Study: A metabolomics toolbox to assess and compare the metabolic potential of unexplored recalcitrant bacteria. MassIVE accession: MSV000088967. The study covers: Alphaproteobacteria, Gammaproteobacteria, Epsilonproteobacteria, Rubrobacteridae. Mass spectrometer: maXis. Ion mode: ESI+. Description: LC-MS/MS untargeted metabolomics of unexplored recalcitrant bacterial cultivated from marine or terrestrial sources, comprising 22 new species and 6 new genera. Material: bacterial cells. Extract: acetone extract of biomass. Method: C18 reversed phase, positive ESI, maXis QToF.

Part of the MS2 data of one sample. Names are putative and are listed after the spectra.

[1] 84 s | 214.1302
strong (>30%): 155.0818 [C7H11N2O2+] 214.1305 [C8H16N5O2+ (precursor)]
medium (5-30%): 70.0647 [C4H8N+] 85.0398 [C3H5N2O+] 98.0604 [C5H8NO+] 127.0869 [C6H11N2O+] 156.0855 197.1039 [C8H13N4O2+]
weak (<5%): 71.0487 113.0350 154.0968 [C7H12N3O+]
[2] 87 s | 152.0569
strong (>30%): 135.0305 [C5H3N4O+] 152.0571 [C5H6N5O+ (precursor)]
medium (5-30%): 110.0354 [C4H4N3O+]
weak (<5%): 65.0136 80.0241 82.0403 93.0088 102.0551 104.0528 109.0507 [C4H5N4+] 128.0460 134.0465 [C5H4N5+] 136.0340
[3] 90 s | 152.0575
strong (>30%): 135.0302 [C5H3N4O+] 152.0570 [C5H6N5O+ (precursor)]
medium (5-30%): 110.0349 [C4H4N3O+]
weak (<5%): 80.0242 [C3H2N3+] 104.0527 133.0321 136.0336
[4] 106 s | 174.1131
strong (>30%): 70.0650 [C4H8N+] 116.0710 [C5H10NO2+]
medium (5-30%): 76.0394 [C2H6NO2+] 117.0744
weak (<5%): 106.9916 116.9767
[5] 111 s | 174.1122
strong (>30%): 70.0650 [C4H8N+] 116.0708 [C5H10NO2+]
medium (5-30%): 76.0391 [C2H6NO2+] 117.0740
weak (<5%): 106.9916 116.9769

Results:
1 (214.1302): Ion C8H16N5O2+, likely [M+H]+ of C8H15N5O2; structure open. Class: Carboxylic acids and derivatives.
Ranked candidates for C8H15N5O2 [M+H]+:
- 46% 2-[3-[(2S)-3,6-dioxopiperazin-2-yl]propyl]guanidine, NC(N)=NCCCC1NC(=O)CNC1=O
- 54% not listed
2 (152.0569): [M+H]+ of guanine (C5H5N5O); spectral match. Nc1nc(=O)c2[nH]cnc2[nH]1 Isomers are not excluded. (Organoheterocyclic compounds / Imidazopyrimidines)
3 (152.0575): Composition C5H6N5O+; not identified further. Estimated probability 1.00.
4 (174.1131): Ion C8H16NO3+, likely [M+H]+ of C8H15NO3; structure open. Class: Carboxylic acids and derivatives.
Ranked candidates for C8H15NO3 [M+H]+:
- 34% 2-[(2-methyl-4-oxopentan-2-yl)amino]acetic acid, CC(=O)CC(C)(C)NCC(=O)O
- 66% not listed
5 (174.1122): Ion C8H16NO3+, likely [M+H]+ of C8H15NO3; structure open. Class: Carboxylic acids and derivatives.
Ranked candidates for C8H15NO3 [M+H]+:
- 34% 2-[(2-methyl-4-oxopentan-2-yl)amino]acetic acid, CC(=O)CC(C)(C)NCC(=O)O
- 66% not listed
